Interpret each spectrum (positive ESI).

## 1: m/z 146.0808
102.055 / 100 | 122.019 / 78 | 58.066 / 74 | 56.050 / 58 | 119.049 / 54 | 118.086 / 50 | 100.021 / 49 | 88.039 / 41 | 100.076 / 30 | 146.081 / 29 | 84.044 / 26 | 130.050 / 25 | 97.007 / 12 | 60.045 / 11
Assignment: Composition C6H12NO3+; not identified further. Estimated probability 0.97. Observed at 0.5 min.
Peak formulas, by exact mass: 146.081 C6H12NO3+ precursor; 130.050 C5H8NO3+ (CH4 lost); 118.086 C5H12NO2+ (CO lost); 102.055 C4H8NO2+ (C2H4O lost); 100.076 C5H10NO+ (CH2O2 lost); 88.039 C3H6NO2+ (C3H6O lost); 84.044 C4H6NO+ (C2H6O2 lost); 60.045 C2H6NO+ (C4H6O2 lost); 58.066 C3H8N+ (C3H4O3 lost); 56.050 C3H6N+ (C3H6O3 lost)

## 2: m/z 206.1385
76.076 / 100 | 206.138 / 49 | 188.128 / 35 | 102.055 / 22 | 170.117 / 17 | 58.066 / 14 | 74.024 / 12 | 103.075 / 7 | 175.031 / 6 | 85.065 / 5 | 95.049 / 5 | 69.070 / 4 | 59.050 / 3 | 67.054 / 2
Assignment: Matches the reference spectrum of Dexpanthenol. Formula C9H19NO4, ion [M+H]+, structure CC(C)(CO)C(O)C(=O)NCCCO. Observed at 0.5 min.
Peak formulas, by exact mass: 206.138 C9H20NO4+ precursor; 188.128 C9H18NO3+ (H2O lost); 170.117 C9H16NO2+ (2 H2O lost); 103.075 C5H11O2+ (*C(O)C(C)(C)CO); 102.055 C4H8NO2+ (*C(=O)NCCCO); 95.049 C6H7O+; 85.065 C5H9O+; 76.076 C3H10NO+; 74.024 C2H4NO2+; 69.070 C5H9+; 67.054 C5H7+; 59.050 C3H7O+; 58.066 C3H8N+

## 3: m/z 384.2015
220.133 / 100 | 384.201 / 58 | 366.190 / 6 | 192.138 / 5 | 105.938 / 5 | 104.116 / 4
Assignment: Best ion formula, uncertain: C19H30NO7+. Estimated probability 0.88. Observed at 2.6 min.
Peak formulas, by exact mass: 384.201 C19H30NO7+ precursor; 366.190 C19H28NO6+ (H2O lost); 220.133 C13H18NO2+; 192.138 C12H18NO+

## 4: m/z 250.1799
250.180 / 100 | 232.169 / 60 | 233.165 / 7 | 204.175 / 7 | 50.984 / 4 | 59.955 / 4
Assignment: Composition C15H24NO2+; not identified further. Estimated probability 0.98. Observed at 4.1 min.
Peak formulas, by exact mass: 250.180 C15H24NO2+ precursor; 232.169 C15H22NO+ (H2O lost); 204.175 C14H22N+ (CH2O2 lost)

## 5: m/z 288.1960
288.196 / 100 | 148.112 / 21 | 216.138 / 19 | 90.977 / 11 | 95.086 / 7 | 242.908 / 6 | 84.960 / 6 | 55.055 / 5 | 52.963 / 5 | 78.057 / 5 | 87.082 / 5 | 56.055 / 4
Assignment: Composition C18H26NO2+; not identified further. Estimated probability 0.90. Observed at 5.5 min.
Peak formulas, by exact mass: 288.196 C18H26NO2+ precursor; 216.138 C14H18NO+ (C4H8O lost); 148.112 C10H14N+; 95.086 C7H11+; 55.055 C4H7+

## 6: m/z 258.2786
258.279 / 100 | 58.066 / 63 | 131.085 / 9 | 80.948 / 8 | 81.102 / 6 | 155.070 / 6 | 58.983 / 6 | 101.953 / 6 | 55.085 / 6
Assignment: Composition C16H36NO+; not identified further. Estimated probability 0.94. Observed at 6.2 min.
Peak formulas, by exact mass: 258.279 C16H36NO+ precursor; 58.066 C3H8N+

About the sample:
Organism or sample type: Homo sapiens
Mass spectrometer: Q Exactive
Preparation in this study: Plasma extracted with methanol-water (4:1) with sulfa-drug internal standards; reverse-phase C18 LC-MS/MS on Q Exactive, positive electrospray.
Method: C18 positive mode Q Exactive
Clinical group: sleep deprivation
Sampling clock time: 5:20
Material: blood plasma
Time: Visit1
Extract: methanol-water (4:1)
Data set: ONR Primary - Human-Plasma
